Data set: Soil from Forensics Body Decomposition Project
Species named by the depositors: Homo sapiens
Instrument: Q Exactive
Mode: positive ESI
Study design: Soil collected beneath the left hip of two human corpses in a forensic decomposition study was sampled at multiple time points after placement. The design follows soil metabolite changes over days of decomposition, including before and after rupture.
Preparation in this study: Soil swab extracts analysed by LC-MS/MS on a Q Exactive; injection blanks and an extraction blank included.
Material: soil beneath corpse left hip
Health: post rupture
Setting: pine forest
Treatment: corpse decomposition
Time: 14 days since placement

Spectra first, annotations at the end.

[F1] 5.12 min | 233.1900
strong (>30%): 121.1013 215.1792 [C16H23+ loss of H2O] 233.1897 [precursor]
medium (5-30%): 79.0548 [C6H7+] 81.0704 [C6H9+] 93.0703 [C7H9+] 95.0859 [C7H11+] 107.0858 [C8H11+] 109.1015 [C8H13+] 119.0871 123.1169 [C9H15+] 131.0855 [C10H11+] 133.1011 135.1168 145.1011 [C11H13+ loss of C5H12O] 147.1166 [C11H15+ loss of C5H10O] 149.0960 [C10H13O+ loss of C6H12] 149.1324 [C11H17+ loss of C5H8O] 159.1167 [C12H15+ loss of C4H10O] 173.1326 [C13H17+ loss of C3H8O] 205.1951 [C15H25+ loss of CO] 217.1950
[F2] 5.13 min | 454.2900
strong (>30%): 313.2734 [C19H37O3+]
medium (5-30%): 81.0705 [C6H9+] 83.0861 [C6H11+] 93.0714 95.0860 [C7H11+] 97.1016 [C7H13+] 105.0704 [C8H9+] 107.0858 [C8H11+] 109.1015 [C8H13+] 119.0858 [C9H11+] 121.1029 123.1185 133.1012 135.1168 140.0683 147.1169 [C11H15+] 161.1328 [C12H17+] 189.1634 [C14H21+] 203.1794 282.2842 314.2767 454.2924 [precursor]
[F3] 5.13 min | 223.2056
strong (>30%): 81.0704 [C6H9+] 95.0860 [C7H11+] 125.0962 [C8H13O+ loss of C7H14] 141.1273 [C9H17O+ loss of C6H10] 223.2054 [precursor]
medium (5-30%): 79.0548 [C6H7+] 83.0496 [C5H7O+] 83.0860 [C6H11+] 85.1017 [C6H13+] 93.0703 [C7H9+] 97.1016 [C7H13+] 107.0858 [C8H11+] 109.1015 [C8H13+] 113.0964 [C7H13O+] 121.1014 123.1170 [C9H15+] 127.1118 [C8H15O+ loss of C7H12] 135.1167 142.1308 155.1430 [C10H19O+ loss of C5H8] 205.1951 [C15H25+ loss of H2O]
weak (<5%): 153.1272 [C10H17O+ loss of C5H10]
[F4] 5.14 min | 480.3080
strong (>30%): 339.2891 [C21H39O3+]
medium (5-30%): 81.0705 [C6H9+] 83.0861 [C6H11+] 95.0860 [C7H11+] 97.1016 [C7H13+] 109.1014 [C8H13+] 121.1013 135.1168 340.2924
weak (<5%): 79.0556 85.1026 93.0703 [C7H9+] 97.0652 107.0858 111.1184 123.1170 149.1326 201.9932 265.2521 308.2943 339.2502 341.2949
[F5] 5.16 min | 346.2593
strong (>30%): 79.0556 81.0705 [C6H9+] 83.0861 [C6H11+] 93.0703 [C7H9+] 95.0860 [C7H11+] 97.1016 [C7H13+] 107.0858 [C8H11+] 109.1015 [C8H13+] 111.0807 [C7H11O+] 121.1014 125.0962 [C8H13O+] 127.1118 [C8H15O+] 135.0804 [C9H11O+] 149.0981 153.0909 [C9H13O2+] 247.2054 [C17H27O+ loss of CH9NO4]
medium (5-30%): 91.0557 105.0703 [C8H9+] 119.0857 [C9H11+] 123.0822 123.1170 [C9H15+] 175.0987 [C11H13NO+•]
[F6] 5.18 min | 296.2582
strong (>30%): 81.0704 [C6H9+] 95.0859 [C7H11+] 121.1013 135.1168 141.1273 [C9H17O+] 153.1273 [C10H17O+] 279.2314 [C18H31O2+ loss of NH3] 296.2581 [precursor]
medium (5-30%): 83.0861 [C6H11+] 93.0703 [C7H9+] 97.1015 [C7H13+] 107.0858 [C8H11+] 109.1014 [C8H13+] 123.1169 [C9H15+] 139.1117 [C9H15O+] 183.1378 [C11H19O2+] 186.2215 [C12H28N+] 233.2261 [C17H29+ loss of CH5NO2] 243.2105 [C18H27+ loss of 2 H2O + NH3] 251.2367 [C17H31O+ loss of CH3NO] 261.2210 [C18H29O+ loss of H2O + NH3] 280.2347
[F7] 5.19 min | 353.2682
strong (>30%): 81.0704 [C6H9+] 95.0860 [C7H11+] 109.1015 [C8H13+] 123.1170 [C9H15+] 169.1222 [C10H17O2+] 169.1586 [C11H21O+] 183.1379 [C11H19O2+] 251.2366 [C17H31O+] 279.2315 [C18H31O2+ loss of C3H6O2] 353.2681 [precursor]
medium (5-30%): 79.0548 [C6H7+] 83.0861 [C6H11+] 89.0602 93.0703 [C7H9+] 97.1015 [C7H13+] 107.0858 [C8H11+] 121.1013 127.1118 [C8H15O+] 135.1168 141.1273 [C9H17O+] 153.1273 [C10H17O+] 155.1430 [C10H19O+]
[F8] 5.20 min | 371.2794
strong (>30%): 81.0704 [C6H9+] 95.0859 [C7H11+] 109.1014 [C8H13+] 123.1169 [C9H15+] 169.1222 [C10H17O2+] 183.1379 [C11H19O2+] 251.2367 [C17H31O+] 279.2315 [C18H31O2+ loss of C3H8O3] 353.2682 [C21H37O4+ loss of H2O] 354.2715
medium (5-30%): 83.0860 [C6H11+] 93.0703 [C7H9+] 97.1016 [C7H13+] 107.0858 [C8H11+] 121.1013 127.1118 [C8H15O+] 135.1168 141.1272 [C9H17O+] 153.1273 [C10H17O+] 155.1429 [C10H19O+] 169.1585 [C11H21O+] 280.2348
[F9] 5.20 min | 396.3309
strong (>30%): 89.0602 [C4H9O2+] 133.0860 379.3083 [C20H43O6+ loss of NH3]
medium (5-30%): 81.0704 [C6H9+] 83.0861 [C6H11+] 85.0289 [C4H5O2+] 85.1017 [C6H13+] 95.0860 [C7H11+] 100.0761 101.0713 177.1121 [C8H17O4+] 229.2156 239.1486 [C10H23O6+] 357.2031 380.3106
weak (<5%): 90.0634 109.1015 119.0855 [C9H11+] 134.0893 151.0965 [C6H15O4+] 185.1897 240.1515
[F10] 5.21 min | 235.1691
strong (>30%): 235.1690 [precursor]
medium (5-30%): 95.0859 [C7H11+] 179.1065 [C11H15O2+ loss of C4H8]
weak (<5%): 81.0704 [C6H9+] 83.0861 [C6H11+] 91.0547 [C7H7+] 93.0703 [C7H9+] 97.1016 [C7H13+] 105.0700 [C8H9+] 107.0858 [C8H11+] 109.1014 [C8H13+] 119.0858 [C9H11+] 121.1013 123.0443 [C7H7O2+] 123.1170 [C9H15+] 133.1011 135.1169 147.1167 [C11H15+ loss of C4H8O2] 149.1322 [C11H17+ loss of C4H6O2] 180.1099 217.1950 219.2107
[F11] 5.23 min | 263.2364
strong (>30%): 81.0704 [C6H9+] 95.0859 [C7H11+] 109.1014 [C8H13+] 123.1169 [C9H15+] 245.2262 [C18H29+ loss of H2O] 263.2368 [precursor]
medium (5-30%): 79.0548 [C6H7+] 83.0861 [C6H11+] 93.0703 [C7H9+] 105.0702 [C8H9+] 107.0858 [C8H11+] 119.0856 [C9H11+] 121.1013 133.1012 135.1168 147.1167 [C11H15+] 149.1324 [C11H17+] 155.1066 161.1324 [C12H17+] 163.1481 [C12H19+] 175.1480 [C13H19+ loss of C5H12O] 246.2295
[F12] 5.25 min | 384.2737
strong (>30%): 84.0449 [C4H6NO+] 130.0499 [C5H8NO3+] 148.0603 [C5H10NO4+]
medium (5-30%): 81.0704 [C6H9+] 83.0861 [C6H11+] 95.0860 [C7H11+] 102.0553 [C4H8NO2+] 121.1013 131.0534 135.1168 149.0640
weak (<5%): 93.0703 [C7H9+] 97.1015 [C7H13+] 107.0859 [C8H11+] 109.1014 [C8H13+] 123.1169 [C9H15+] 133.0647 149.1323 [C11H17+] 219.2104 [C16H27+] 237.2210 [C16H29O+] 343.2221 384.2721 [precursor]
[F13] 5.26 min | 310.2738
strong (>30%): 81.0704 [C6H9+] 95.0860 [C7H11+] 252.2319 [C16H30NO+ loss of C3H6O] 270.2424 [C16H32NO2+ loss of C3H4] 310.2737 [precursor]
medium (5-30%): 83.0861 [C6H11+] 93.0703 [C7H9+] 97.1016 [C7H13+] 107.0858 [C8H11+] 109.1014 [C8H13+] 114.1279 [C7H16N+] 121.1013 123.1169 [C9H15+] 133.1012 135.1168 141.1273 [C9H17O+] 170.1536 [C10H20NO+] 184.1330 [C10H18NO2+] 217.1949 [C16H25+ loss of C3H11NO2] 235.2053 [C16H27O+ loss of C3H9NO] 293.2110 294.2425 [C18H32NO2+ loss of CH4]
[F14] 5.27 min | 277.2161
strong (>30%): 79.0548 [C6H7+] 81.0704 [C6H9+] 93.0703 [C7H9+] 95.0860 [C7H11+] 107.0858 [C8H11+] 109.1014 [C8H13+] 121.1013 135.1168 151.1116 [C10H15O+] 277.2157 [precursor]
medium (5-30%): 81.0341 [C5H5O+] 83.0861 [C6H11+] 91.0547 [C7H7+] 95.0496 [C6H7O+] 99.0808 [C6H11O+] 105.0702 [C8H9+] 119.0857 [C9H11+] 133.1012 147.1167 [C11H15+] 149.1324 [C11H17+] 161.1324 [C12H17+] 179.1430 [C12H19O+ loss of C6H10O]
[F15] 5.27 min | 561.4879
strong (>30%): 81.0704 [C6H9+] 95.0859 [C7H11+] 561.4871 [precursor]
medium (5-30%): 83.0860 [C6H11+] 93.0703 [C7H9+] 97.1015 [C7H13+] 107.0857 [C8H11+] 109.1014 [C8H13+] 119.0856 [C9H11+] 121.1012 123.1169 [C9H15+] 133.1011 135.1167 137.1324 [C10H17+] 159.1168 [C12H15+] 173.1323 [C13H17+] 293.2469 [C19H33O2+] 307.2627 [C20H35O2+] 543.4764 [C36H63O3+ loss of H2O] 544.4793
weak (<5%): 149.1323 [C11H17+] 419.3877 [C28H51O2+]
[F16] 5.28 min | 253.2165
strong (>30%): 81.0704 [C6H9+] 83.0861 [C6H11+] 95.0859 [C7H11+] 97.1016 [C7H13+] 109.1014 [C8H13+] 123.1169 [C9H15+] 217.1949 [C16H25+ loss of 2 H2O] 235.2054 [C16H27O+ loss of H2O]
medium (5-30%): 93.0703 [C7H9+] 107.0858 [C8H11+] 111.1171 [C8H15+] 119.0857 [C9H11+] 121.1013 127.1118 133.1012 135.1168 137.1324 [C10H17+] 141.1273 147.1167 161.1323 207.2105 253.2162 [precursor]
[F17] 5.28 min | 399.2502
strong (>30%): 101.0965 [C6H13O+] 199.0729 [C6H16O5P+] 299.1616 [C12H28O6P+]
medium (5-30%): 81.0704 83.0861 [C6H11+] 85.0290 95.0860 98.9846 [H4O4P+] 100.0762 121.0650 124.9999 [C2H6O4P+] 143.0103 [C2H8O5P+] 200.0764 300.1653 399.2491 [precursor]
weak (<5%): 93.0704 97.1015 102.0997 107.0859 109.1015 119.0858 243.1028
[F18] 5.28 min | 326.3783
strong (>30%): 326.3777 [precursor]
medium (5-30%): 214.2527 [C14H32N+]
weak (<5%): 81.0704 83.0861 [C6H11+] 85.1017 [C6H13+] 93.0703 95.0164 95.0859 97.1015 [C7H13+] 102.1281 [C6H16N+] 107.0858 109.1014 121.1013 123.1169 135.1168 151.0865 215.2560 265.2522 295.0748 309.1270 310.0818 310.2736
[F19] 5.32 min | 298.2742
strong (>30%): 81.0704 [C6H9+] 95.0859 [C7H11+] 109.1014 [C8H13+]
medium (5-30%): 82.0737 83.0860 [C6H11+] 93.0703 [C7H9+] 96.0892 97.1015 [C7H13+] 107.0857 [C8H11+] 110.1047 121.1012 123.1168 [C9H15+] 133.1011 135.1167 145.1010 [C11H13+] 147.1167 [C11H15+] 186.2214 [C12H28N+] 245.2261 [C18H29+ loss of 2 H2O + NH3] 263.2366 [C18H31O+ loss of H2O + NH3] 279.2314 280.2348 282.1432
[F20] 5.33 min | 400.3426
strong (>30%): 85.0289 [C4H5O2+] 400.3417 [precursor]
medium (5-30%): 86.0322 341.2685 [C20H37O4+ loss of C3H9N]
weak (<5%): 81.0704 83.0861 85.1018 93.0702 95.0859 97.1015 109.1015 121.1012 123.1170 144.1019 239.2369 283.2629 342.2720 361.2353
[F21] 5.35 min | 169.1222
strong (>30%): 169.1222 [precursor]
medium (5-30%): 81.0705 [C6H9+ loss of C4H8O2] 83.0861 [C6H11+ loss of C4H6O2] 99.0445 [C5H7O2+ loss of C5H10] 113.0600 [C6H9O2+ loss of C4H8] 127.0754 [C7H11O2+ loss of C3H6]
weak (<5%): 79.0548 [C6H7+ loss of C4H10O2] 81.0341 [C5H5O+ loss of C5H12O] 83.0497 [C5H7O+ loss of C5H10O] 85.0654 [C5H9O+ loss of C5H8O] 89.0714 91.0547 [C7H7+ loss of C3H10O2] 95.0496 [C6H7O+ loss of C4H10O] 95.0860 [C7H11+ loss of C3H6O2] 97.0652 [C6H9O+ loss of C4H8O] 97.1016 [C7H13+ loss of C3H4O2] 105.0701 [C8H9+ loss of C2H8O2] 107.0859 [C8H11+ loss of C2H6O2] 109.0651 [C7H9O+ loss of C3H8O] 109.1015 [C8H13+ loss of C2H4O2] 114.0631 133.1012
[F22] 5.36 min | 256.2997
strong (>30%): 256.2996 [precursor]
medium (5-30%): 144.1746 [C9H22N+]
weak (<5%): 81.0704 83.0860 [C6H11+] 95.0859 109.1015 123.1170 145.1780 186.2219 [C12H28N+ loss of C5H10] 242.1096 243.1035
[F23] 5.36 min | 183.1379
strong (>30%): 183.1379 [precursor]
medium (5-30%): 81.0704 [C6H9+] 95.0860 [C7H11+ loss of C4H8O2] 99.0444 [C5H7O2+ loss of C6H12] 105.0338 113.0599 [C6H9O2+ loss of C5H10] 127.0754 [C7H11O2+ loss of C4H8]
weak (<5%): 79.0548 [C6H7+] 81.0340 [C5H5O+] 83.0497 [C5H7O+] 83.0861 [C6H11+] 93.0703 [C7H9+ loss of C4H10O2] 95.0496 [C6H7O+ loss of C5H12O] 97.0652 [C6H9O+ loss of C5H10O] 97.1016 [C7H13+ loss of C4H6O2] 105.0702 [C8H9+ loss of C3H10O2] 109.0649 [C7H9O+ loss of C4H10O] 114.0633 119.0857 [C9H11+ loss of C2H8O2] 121.1014 141.0909 [C8H13O2+ loss of C3H6] 147.1169 [C11H15+ loss of 2 H2O]
[F24] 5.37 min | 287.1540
strong (>30%): 180.0806 [C13H10N+] 181.0879 [C13H11N+•]
medium (5-30%): 182.0918 198.1149 287.1541 [precursor]
weak (<5%): 168.0807 183.1051 195.0913 [C13H11N2+ loss of C7H8] 197.1071
[F25] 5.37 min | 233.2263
strong (>30%): 81.0704 [C6H9+] 93.0703 [C7H9+] 95.0859 [C7H11+] 121.1013 135.1168 233.2261 [precursor]
medium (5-30%): 79.0548 [C6H7+] 83.0861 [C6H11+] 107.0858 [C8H11+] 109.1014 [C8H13+] 122.1046 123.1169 [C9H15+] 136.1201 137.1325 [C10H17+ loss of C7H12] 149.1324 [C11H17+ loss of C6H12] 151.1481 [C11H19+ loss of C6H10] 163.1479 [C12H19+ loss of C5H10]
weak (<5%): 91.0546 97.1016 [C7H13+] 133.0647 150.1359 177.1635 [C13H21+ loss of C4H8]

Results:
F1 (233.1900): Ion formula C16H25O+; adduct and structure open. (p = 1.00)
F2 (454.2900): Tentative: LPE 16:0 (C21H44NO7P, [M+H]+). Belongs to lysophosphatidylethanolamine.
F3 (223.2056): Ion formula C15H27O+; adduct and structure open.
F4 (480.3080): Fragments are those of a lysophosphatidylethanolamine. Mass fits LPE 18:1, C23H46NO7P, as [M+H]+. Double-bond position and branching are not determined.
F5 (346.2593): Ion formula C18H36NO5+; adduct and structure open.
F6 (296.2582): Ion formula C18H34NO2+; adduct and structure open.
F7 (353.2682): Ion formula C21H37O4+; adduct and structure open. Possibly an in-source product of F8.
F8 (371.2794): Likely formula C21H38O5 ([M+H]+, ion C21H39O5+). (p = 0.85)
F9 (396.3309): Likely formula C20H42O6 ([M+NH4]+, ion C20H46NO6+). Class: Organooxygen compounds.
Possible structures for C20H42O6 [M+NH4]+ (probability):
2-[2-[2-[2-(2-decoxyethoxy)ethoxy]ethoxy]ethoxy]ethanol, CCCCCCCCCCOCCOCCOCCOCCOCCO, p=0.52
CCCCC(C)CCCCOCCOCCOCCOCCOCCO, p=0.06
CCCCCCC(C)CCOCCOCCOCCOCCOCCO, p=0.05
CC(C)CCCCCCCOCCOCCOCCOCCOCCO, p=0.04
CCCCCC(C)CCCOCCOCCOCCOCCOCCO, p=0.04
something else, p=0.29
F10 (235.1691): Ion formula C15H23O2+; adduct and structure open.
F11 (263.2364): Ion formula C18H31O+; adduct and structure open. Class: Fatty Acyls.
F12 (384.2737): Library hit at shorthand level: FA 16:1 amide of glutamic acid | C21H37NO5 | [M+H]+. Class: N-acyl amide.
F13 (310.2738): Ion formula C19H36NO2+; adduct and structure open. (p = 0.94)
F14 (277.2161): Ion formula C18H29O2+; adduct and structure open. (p = 1.00)
F15 (561.4879): Ion formula C36H65O4+; adduct and structure open. Class: Fatty Acyls. (p = 1.00)
F16 (253.2165): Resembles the [M+H]+ spectrum of FA 20:2 (m/z 309.2788); the precursor differs by -C4H8. That gives C16H28O2 ([M+H]+). Likely change: C4H8 fewer (shorter chain). The link is tentative.
F17 (399.2502): Tentative: Tri(butoxyethyl)phosphate (C18H39O7P, [M+H]+), CCCCOCCOP(=O)(OCCOCCCC)OCCOCCCC, or a close isomer. Class: Organic acids and derivatives > Organic phosphoric acids and derivatives.
F18 (326.3783): Ion formula C22H48N+; adduct and structure open. Class: Organonitrogen compounds. (p = 0.95)
F19 (298.2742): Ion formula C18H36NO2+; adduct and structure open. (p = 1.00)
F20 (400.3426): Ion formula C23H46NO4+; adduct and structure open. Class: Fatty Acyls. (p = 1.00)
F21 (169.1222): Ion formula C10H17O2+; adduct and structure open.
F22 (256.2997): Ion formula C17H38N+; adduct and structure open. Class: Organonitrogen compounds.
F23 (183.1379): Ion formula C11H19O2+; adduct and structure open. (p = 1.00)
F24 (287.1540): Likely formula C20H18N2 ([M+H]+, ion C20H19N2+).
F25 (233.2263): Ion formula C17H29+; adduct and structure open. (p = 1.00).
Possible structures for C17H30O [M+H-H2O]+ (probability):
heptadeca-7,9,12-trien-6-ol, CCCCC=CCC=CC=CC(O)CCCCC, p=0.10
C=CCCCCCC(O)C=CC=CCCCCC (in silico), p=0.04
something else, p=0.86
